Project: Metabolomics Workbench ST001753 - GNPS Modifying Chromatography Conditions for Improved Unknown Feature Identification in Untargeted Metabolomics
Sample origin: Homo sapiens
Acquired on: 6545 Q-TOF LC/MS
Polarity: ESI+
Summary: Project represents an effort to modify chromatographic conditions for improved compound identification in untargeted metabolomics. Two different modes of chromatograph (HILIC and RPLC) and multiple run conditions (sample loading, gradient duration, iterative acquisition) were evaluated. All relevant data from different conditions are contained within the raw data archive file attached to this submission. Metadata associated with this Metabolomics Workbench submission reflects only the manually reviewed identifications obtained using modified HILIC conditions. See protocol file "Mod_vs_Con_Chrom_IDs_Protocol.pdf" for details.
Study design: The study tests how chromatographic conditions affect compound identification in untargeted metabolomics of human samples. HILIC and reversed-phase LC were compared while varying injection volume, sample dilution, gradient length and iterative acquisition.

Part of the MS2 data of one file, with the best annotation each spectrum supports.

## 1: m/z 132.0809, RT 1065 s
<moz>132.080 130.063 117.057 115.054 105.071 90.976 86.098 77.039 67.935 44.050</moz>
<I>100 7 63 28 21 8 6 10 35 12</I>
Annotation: Composition C9H10N+; not identified further. (p = 1.00).
Annotated peaks: 44.050 C2H6N+; 77.039 C6H5+; 105.071 C8H9+; 115.054 C9H7+; 117.057 C8H7N+•; 132.080 precursor

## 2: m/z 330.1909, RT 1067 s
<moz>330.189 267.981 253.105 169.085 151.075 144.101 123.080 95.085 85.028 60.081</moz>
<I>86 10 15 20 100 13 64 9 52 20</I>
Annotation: Level 3: CAR 9:2;O2 | C16H27NO6 | [M+H]+.
Annotated peaks: 60.081 C3H10N+; 85.028 C4H5O2+; 95.085 C7H11+; 123.080 C8H11O+; 144.101 C7H14NO2+; 151.075 C9H11O2+; 169.085 C9H13O3+; 253.105 C13H17O5+; 330.189 precursor

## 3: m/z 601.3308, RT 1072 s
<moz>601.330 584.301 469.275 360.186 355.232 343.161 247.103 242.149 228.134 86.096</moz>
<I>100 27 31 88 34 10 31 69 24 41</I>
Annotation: Ion C25H45N8O9+, likely [M+H]+ of C25H44N8O9; structure open. (p = 0.99).
Annotated peaks: 86.096 C5H12N+; 228.134 C10H18N3O3+; 242.149 C11H20N3O3+; 247.103 C8H15N4O5+; 343.161 C14H23N4O6+; 360.186 C14H26N5O6+; 469.275 C21H37N6O6+; 584.301 C25H42N7O9+; 601.330 precursor

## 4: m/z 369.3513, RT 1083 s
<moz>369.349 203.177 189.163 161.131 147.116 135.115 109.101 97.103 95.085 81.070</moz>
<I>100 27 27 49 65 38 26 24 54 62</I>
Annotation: Level 4: C27H45+.
Annotated peaks: 81.070 C6H9+; 95.085 C7H11+; 109.101 C8H13+; 147.116 C11H15+; 189.163 C14H21+; 369.349 precursor

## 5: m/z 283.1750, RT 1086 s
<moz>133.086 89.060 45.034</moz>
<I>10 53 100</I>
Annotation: C12H26O7, seen as [M+H]+; assigned to Hexaethylene glycol, OCCOCCOCCOCCOCCOCCO. (p = 0.96).
Candidates for C12H26O7 [M+H]+, with the chance of each: Hexaethylene glycol, OCCOCCOCCOCCOCCOCCO 0.96; other 0.04
Annotated peaks: 45.034 C2H5O+; 89.060 C4H9O2+ from *CCOCCO; 133.086 C6H13O3+ from *CCOCCOCCO

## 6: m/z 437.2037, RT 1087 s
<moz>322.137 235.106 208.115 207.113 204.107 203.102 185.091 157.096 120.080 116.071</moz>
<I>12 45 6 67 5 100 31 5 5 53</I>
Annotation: Ion C20H29N4O7+, likely [M+H]+ of C20H28N4O7; structure open. (p = 0.99).
Candidates for C20H28N4O7 [M+H]+, with the chance of each: NC(CO)C(=O)NC(Cc1ccccc1)C(=O)NC(CO)C(=O)N1CCCC1C(=O)O (in silico) 0.17; other 0.83
Annotated peaks: 116.071 C5H10NO2+; 120.080 C8H10N+; 185.091 C8H13N2O3+; 203.102 C8H15N2O4+; 207.113 C11H15N2O2+; 235.106 C12H15N2O3+

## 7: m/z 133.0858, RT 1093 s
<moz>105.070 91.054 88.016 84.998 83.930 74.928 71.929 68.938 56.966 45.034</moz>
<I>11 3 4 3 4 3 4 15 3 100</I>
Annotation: Composition C6H13O3+; not identified further. May be an in-source fragment. (p = 0.95).
Annotated peaks: 45.034 C2H5O+

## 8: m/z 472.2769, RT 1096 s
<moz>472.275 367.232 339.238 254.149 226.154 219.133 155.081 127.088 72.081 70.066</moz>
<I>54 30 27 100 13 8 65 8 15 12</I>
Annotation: Ion C21H38N5O7+, likely [M+H]+ of C21H37N5O7; structure open. (p = 0.98).
Candidates for C21H37N5O7 [M+H]+, with the chance of each: CCC(C)C(NC(=O)C(NC(=O)CNC(=O)C1CCCN1)C(C)C)C(=O)NC(CO)C(=O)O (in silico) 0.10; CC(C)CC(NC(=O)C(NC(=O)CNC(=O)C1CCCN1)C(C)C)C(=O)NC(CO)C(=O)O (in silico) 0.04; other 0.86
Annotated peaks: 70.066 C4H8N+; 72.081 C4H10N+; 155.081 C7H11N2O2+; 219.133 C9H19N2O4+; 226.154 C11H20N3O2+; 254.149 C12H20N3O3+; 367.232 C18H31N4O4+; 472.275 precursor

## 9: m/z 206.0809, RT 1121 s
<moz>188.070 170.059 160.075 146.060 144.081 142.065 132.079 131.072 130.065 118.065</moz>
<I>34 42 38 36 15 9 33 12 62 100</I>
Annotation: Level 2: Indolelactic acid | C11H11NO3 | [M+H]+ | c1ccc2[nH]cc(CC(O)C(=O)O)c2c1.
Annotated peaks: 118.065 C8H8N+ from *c1c[nH]c2ccccc12; 130.065 C9H8N+ indolylmethyl (quinolinium); 131.072 C9H9N+•; 132.079 C9H10N+ from *Cc1c[nH]c2ccccc12; 142.065 C10H8N+; 144.081 C10H10N+; 146.060 C9H8NO+; 160.075 C10H10NO+; 170.059 C11H8NO+; 188.070 C11H10NO2+

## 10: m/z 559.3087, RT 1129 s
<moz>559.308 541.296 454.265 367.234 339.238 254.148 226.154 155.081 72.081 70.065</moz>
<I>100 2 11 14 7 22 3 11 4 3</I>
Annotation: Ion C24H43N6O9+, likely [M+H]+ of C24H42N6O9; structure open. (p = 0.94).
Candidates for C24H42N6O9 [M+H]+, with the chance of each: CC(C)CC(NC(=O)C(NC(=O)CNC(=O)C1CCCN1)C(C)C)C(=O)NC(CO)C(=O)NC(CO)C(=O)O 0.23; CCC(C)C(NC(=O)C(NC(=O)CNC(=O)C1CCCN1)C(C)C)C(=O)NC(CO)C(=O)NC(CO)C(=O)O (in silico) 0.04; other 0.73
Annotated peaks: 70.065 C4H8N+; 72.081 C4H10N+; 155.081 C7H11N2O2+; 226.154 C11H20N3O2+; 254.148 C12H20N3O3+; 367.234 C18H31N4O4+; 454.265 C21H36N5O6+; 541.296 C24H41N6O8+; 559.308 precursor

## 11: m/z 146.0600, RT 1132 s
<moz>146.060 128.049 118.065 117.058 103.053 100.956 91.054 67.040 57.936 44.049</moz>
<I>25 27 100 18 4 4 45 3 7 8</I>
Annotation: Composition C9H8NO+; not identified further. (p = 1.00).
Annotated peaks: 91.054 C7H7+; 117.058 C8H7N+•; 118.065 C8H8N+; 128.049 C9H6N+; 146.060 precursor

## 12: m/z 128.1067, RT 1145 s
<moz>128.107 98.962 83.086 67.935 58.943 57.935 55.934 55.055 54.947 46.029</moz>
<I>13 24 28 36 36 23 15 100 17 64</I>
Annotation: Ion C7H14NO+, likely [M+H]+ of C7H13NO; structure open. (p = 0.94).
Candidates for C7H13NO [M+H]+, with the chance of each: N-Cyclohexylformamide, O=CNC1CCCCC1 0.41; other 0.59
Annotated peaks: 46.029 CH4NO+; 55.055 C4H7+; 83.086 C6H11+; 128.107 precursor

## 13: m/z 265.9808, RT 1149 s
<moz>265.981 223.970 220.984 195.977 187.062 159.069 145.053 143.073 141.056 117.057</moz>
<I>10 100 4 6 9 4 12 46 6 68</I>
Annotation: Ion formula probably C11H9BrNO2+. (p = 0.79).
Annotated peaks: 117.057 C8H7N+•; 143.073 C10H9N+•; 145.053 C9H7NO+•; 223.970 C9H7BrNO+; 265.981 precursor

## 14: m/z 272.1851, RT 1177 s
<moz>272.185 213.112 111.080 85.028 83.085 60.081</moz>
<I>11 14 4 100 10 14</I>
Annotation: Fragments are those of a acylcarnitine. Mass fits CAR 7:1, C14H25NO4, as [M+H]+. The chain is known only by its carbons and double bonds.
Annotated peaks: 60.081 C3H10N+; 83.085 C6H11+; 85.028 C4H5O2+; 111.080 C7H11O+; 213.112 C11H17O4+; 272.185 precursor

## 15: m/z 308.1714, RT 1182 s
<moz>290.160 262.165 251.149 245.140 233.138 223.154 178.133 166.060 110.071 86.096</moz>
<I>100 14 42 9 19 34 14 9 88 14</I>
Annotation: Ion C14H22N5O3+, likely [M+H]+ of C14H21N5O3; structure open. Class: Carboxylic acids and derivatives. (p = 0.92).
Candidates for C14H21N5O3 [M+H]+, with the chance of each: CC(C)CC1NC(=O)CNC(=O)C(Cc2cnc[nH]2)NC1=O (in silico) 0.11; CC(C)CC1NC(=O)C(Cc2cnc[nH]2)NC(=O)CNC1=O (in silico) 0.09; other 0.80
Annotated peaks: 86.096 C5H12N+; 110.071 C5H8N3+; 166.060 C7H8N3O2+; 178.133 C10H16N3+; 223.154 C11H19N4O+; 233.138 C12H17N4O+; 251.149 C12H19N4O2+; 262.165 C13H20N5O+; 290.160 C14H20N5O2+

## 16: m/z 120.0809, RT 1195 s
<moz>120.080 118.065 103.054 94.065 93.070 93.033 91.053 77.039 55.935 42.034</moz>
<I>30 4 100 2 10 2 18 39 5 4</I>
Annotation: Composition C8H10N+; not identified further. (p = 1.00).
Annotated peaks: 42.034 C2H4N+; 77.039 C6H5+; 91.053 C7H7+; 93.070 C7H9+; 103.054 C8H7+; 120.080 precursor

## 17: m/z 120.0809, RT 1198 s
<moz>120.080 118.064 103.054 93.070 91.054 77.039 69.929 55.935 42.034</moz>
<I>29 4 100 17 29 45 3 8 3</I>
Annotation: Composition C8H10N+; not identified further. (p = 1.00).
Annotated peaks: 77.039 C6H5+; 91.054 C7H7+; 93.070 C7H9+; 103.054 C8H7+; 120.080 precursor

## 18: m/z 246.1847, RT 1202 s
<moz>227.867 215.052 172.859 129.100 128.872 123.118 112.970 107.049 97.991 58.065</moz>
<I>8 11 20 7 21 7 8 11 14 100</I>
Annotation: Composition C16H24NO+; not identified further. (p = 0.98).
Annotated peaks: 58.065 C3H8N+; 107.049 C7H7O+

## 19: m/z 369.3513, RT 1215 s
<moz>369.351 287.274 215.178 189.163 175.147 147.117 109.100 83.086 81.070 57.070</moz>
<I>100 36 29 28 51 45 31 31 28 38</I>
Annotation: Composition C27H45+; not identified further. (p = 1.00).
Annotated peaks: 57.070 C4H9+; 81.070 C6H9+; 109.100 C8H13+; 147.117 C11H15+; 175.147 C13H19+; 189.163 C14H21+; 369.351 precursor

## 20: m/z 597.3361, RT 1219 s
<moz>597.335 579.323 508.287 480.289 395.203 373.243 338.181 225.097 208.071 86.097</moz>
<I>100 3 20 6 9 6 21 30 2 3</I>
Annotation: Ion C26H45N8O8+, likely [M+H]+ of C26H44N8O8; structure open. Class: Polypeptides. (p = 0.91).
Annotated peaks: 86.097 C5H12N+; 208.071 C9H10N3O3+; 373.243 C17H33N4O5+; 395.203 C17H27N6O5+; 508.287 C23H38N7O6+; 579.323 C26H43N8O7+; 597.335 precursor

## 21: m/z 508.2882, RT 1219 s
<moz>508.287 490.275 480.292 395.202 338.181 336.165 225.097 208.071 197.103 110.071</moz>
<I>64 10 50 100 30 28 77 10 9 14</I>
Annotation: Ion C23H38N7O6+, likely [M+H]+ of C23H37N7O6; structure open. Class: Carboxylic acids and derivatives. (p = 0.98).
Annotated peaks: 110.071 C5H8N3+; 197.103 C8H13N4O2+; 208.071 C9H10N3O3+; 225.097 C9H13N4O3+; 336.165 C15H22N5O4+; 338.181 C15H24N5O4+; 395.202 C17H27N6O5+; 480.292 C22H38N7O5+; 490.275 C23H36N7O5+; 508.287 precursor

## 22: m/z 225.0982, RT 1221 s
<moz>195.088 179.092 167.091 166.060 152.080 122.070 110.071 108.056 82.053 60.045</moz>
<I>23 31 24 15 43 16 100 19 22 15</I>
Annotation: Ion C9H13N4O3+, likely [M+H]+ of C9H12N4O3; structure open. (p = 0.91).
Candidates for C9H12N4O3 [M+H]+, with the chance of each: O=C1NC(Cc2cnc[nH]2)C(=O)NC1CO (in silico) 0.13; other 0.87
Annotated peaks: 60.045 C2H6NO+; 110.071 C5H8N3+; 166.060 C7H8N3O2+; 179.092 C8H11N4O+; 195.088 C8H11N4O2+

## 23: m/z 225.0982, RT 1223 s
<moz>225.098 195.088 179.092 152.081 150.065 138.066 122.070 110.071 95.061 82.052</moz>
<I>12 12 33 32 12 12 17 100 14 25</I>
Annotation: Composition C9H13N4O3+; not identified further. (p = 0.99).
Annotated peaks: 95.061 C5H7N2+; 110.071 C5H8N3+; 122.070 C6H8N3+; 138.066 C6H8N3O+; 150.065 C7H8N3O+; 152.081 C7H10N3O+; 179.092 C8H11N4O+; 225.098 precursor

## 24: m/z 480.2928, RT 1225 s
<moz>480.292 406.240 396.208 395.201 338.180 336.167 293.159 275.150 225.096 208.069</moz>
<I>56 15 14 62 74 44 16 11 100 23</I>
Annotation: Not annotated.

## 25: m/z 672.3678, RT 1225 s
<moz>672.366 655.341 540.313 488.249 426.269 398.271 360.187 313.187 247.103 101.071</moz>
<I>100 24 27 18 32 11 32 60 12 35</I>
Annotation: Ion C28H50N9O10+, likely [M+H]+ of C28H49N9O10; structure open. (p = 0.99).
Annotated peaks: 101.071 C4H9N2O+; 247.103 C8H15N4O5+; 398.271 C14H36N7O6+; 540.313 C24H42N7O7+; 655.341 C28H47N8O10+; 672.366 precursor

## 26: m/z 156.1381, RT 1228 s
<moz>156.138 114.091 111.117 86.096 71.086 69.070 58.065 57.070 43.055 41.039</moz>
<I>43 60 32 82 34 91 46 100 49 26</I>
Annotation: Ion C9H18NO+, likely [M+H]+ of C9H17NO; structure open. (p = 0.96).
Annotated peaks: 41.039 C3H5+; 43.055 C3H7+; 57.070 C4H9+; 58.065 C3H8N+; 69.070 C5H9+; 71.086 C5H11+; 86.096 C5H12N+; 111.117 C8H15+; 114.091 C6H12NO+; 156.138 precursor

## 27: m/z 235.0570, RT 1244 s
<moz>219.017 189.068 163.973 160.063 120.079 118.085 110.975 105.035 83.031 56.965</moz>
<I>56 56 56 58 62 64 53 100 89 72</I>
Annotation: No annotation.

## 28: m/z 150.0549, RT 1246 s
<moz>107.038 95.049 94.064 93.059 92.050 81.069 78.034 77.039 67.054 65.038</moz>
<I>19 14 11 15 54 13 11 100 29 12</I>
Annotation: Composition C8H8NO2+; not identified further. (p = 1.00).
Candidates for C8H9NO3 [M+H-H2O]+, with the chance of each: 2-Amino-3-methoxybenzoic acid, COc1cccc(C(=O)O)c1N 0.16; other 0.84
Annotated peaks: 65.038 C5H5+; 67.054 C5H7+; 77.039 C6H5+; 78.034 C5H4N+; 92.050 C6H6N+; 94.064 C6H8N+; 95.049 C6H7O+

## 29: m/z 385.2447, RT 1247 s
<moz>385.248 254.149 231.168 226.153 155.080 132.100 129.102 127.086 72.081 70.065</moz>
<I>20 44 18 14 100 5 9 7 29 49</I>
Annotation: Ion C18H33N4O5+, likely [M+H]+ of C18H32N4O5; structure open. (p = 0.98).
Candidates for C18H32N4O5 [M+H]+, with the chance of each: CC(C)CC(NC(=O)C(NC(=O)CNC(=O)C1CCCN1)C(C)C)C(=O)O (in silico) 0.10; CCC(C)C(NC(=O)C(NC(=O)CNC(=O)C1CCCN1)C(C)C)C(=O)O (in silico) 0.07; other 0.83
Annotated peaks: 70.065 C4H8N+; 72.081 C4H10N+; 127.086 C6H11N2O+; 129.102 C6H13N2O+; 155.080 C7H11N2O2+; 254.149 C12H20N3O3+; 385.248 precursor

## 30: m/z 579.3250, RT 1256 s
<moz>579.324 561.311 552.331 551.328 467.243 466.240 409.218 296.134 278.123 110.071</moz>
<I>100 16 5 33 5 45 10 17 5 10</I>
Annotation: Ion C26H43N8O7+, likely [M+H]+ of C26H42N8O7; structure open. Class: Carboxylic acids and derivatives. (p = 0.95).
Annotated peaks: 110.071 C5H8N3+; 296.134 C12H18N5O4+; 409.218 C18H29N6O5+; 466.240 C20H32N7O6+; 551.328 C25H43N8O6+; 561.311 C26H41N8O6+; 579.324 precursor
